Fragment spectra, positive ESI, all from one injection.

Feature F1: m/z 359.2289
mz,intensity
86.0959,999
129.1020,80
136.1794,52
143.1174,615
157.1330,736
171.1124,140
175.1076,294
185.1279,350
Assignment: Ion C16H31N4O5+, likely [M+H]+ of C16H30N4O5; structure open. Likely class: Polypeptides. Eluted at 340 s.
Assigned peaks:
86.0959 C5H12N+
129.1020 C6H13N2O+
143.1174 C7H15N2O+
157.1330 C8H17N2O+
171.1124 C8H15N2O2+
175.1076 C7H15N2O3+
185.1279 C9H17N2O2+

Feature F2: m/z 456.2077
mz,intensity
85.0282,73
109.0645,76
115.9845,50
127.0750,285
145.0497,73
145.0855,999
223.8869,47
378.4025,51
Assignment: Ion C18H34NO12+, likely [M+NH4]+ of C18H30O12; structure open. Eluted at 351 s.
Assigned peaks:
85.0282 C4H5O2+
109.0645 C7H9O+
127.0750 C7H11O2+
145.0497 C6H9O4+
145.0855 C7H13O3+

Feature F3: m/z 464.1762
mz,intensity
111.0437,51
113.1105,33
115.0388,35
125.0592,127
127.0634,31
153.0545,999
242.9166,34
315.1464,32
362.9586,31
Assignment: Ion C19H30NO12+, likely [M+NH4]+ of C19H26O12; structure open. Likely class: Organooxygen compounds. Eluted at 357 s.
Assigned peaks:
111.0437 C6H7O2+
125.0592 C7H9O2+
153.0545 C8H9O3+
Structure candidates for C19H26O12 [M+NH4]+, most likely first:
COc1cc(C=O)ccc1OC1OC(COC2OCC(O)C(O)C2O)C(O)C(O)C1O (in silico), p=0.15
Bretschneideroside a, COc1cc(C=O)ccc1OC1OC(COC2OCC(O)(CO)C2O)C(O)C(O)C1O, p=0.06
other, p=0.79

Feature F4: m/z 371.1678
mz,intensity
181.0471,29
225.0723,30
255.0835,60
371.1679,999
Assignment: The ion is C16H28NaO8+. Eluted at 368 s.
Assigned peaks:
181.0471 C7H10NaO4+
225.0723 C9H14NaO5+
255.0835 C10H16NaO6+
371.1679 C16H28NaO8+ (precursor)

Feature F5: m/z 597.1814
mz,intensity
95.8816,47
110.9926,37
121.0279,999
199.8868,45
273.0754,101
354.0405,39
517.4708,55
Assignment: The ion is C27H33O15+. Eluted at 379 s.
Assigned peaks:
121.0279 C7H5O2+
273.0754 C15H13O5+

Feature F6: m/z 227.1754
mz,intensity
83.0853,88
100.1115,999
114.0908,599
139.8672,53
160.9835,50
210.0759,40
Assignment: The ion is C12H23N2O2+. Eluted at 382 s.
Assigned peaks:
83.0853 C6H11+
100.1115 C6H14N+
114.0908 C6H12NO+

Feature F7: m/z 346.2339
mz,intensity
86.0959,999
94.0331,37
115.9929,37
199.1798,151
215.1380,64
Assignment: Ion C16H32N3O5+, likely [M+H]+ of C16H31N3O5; structure open. Eluted at 392 s.
Assigned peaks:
86.0959 C5H12N+
199.1798 C11H23N2O+
215.1380 C10H19N2O3+

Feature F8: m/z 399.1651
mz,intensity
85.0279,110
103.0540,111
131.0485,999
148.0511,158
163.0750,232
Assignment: Ion C19H27O9+, likely [M+H]+ of C19H26O9; structure open. Eluted at 405 s.
Assigned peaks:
85.0279 C4H5O2+
103.0540 C8H7+
131.0485 C9H7O+
148.0511 C9H8O2+•
163.0750 C10H11O2+

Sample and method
Instrument: Orbitrap Fusion
Run details: method: HSS T3 reversed-phase LC, positive ESI, Orbitrap Fusion; run type: pooled QC
Project: Sorghum Root Metabolomics
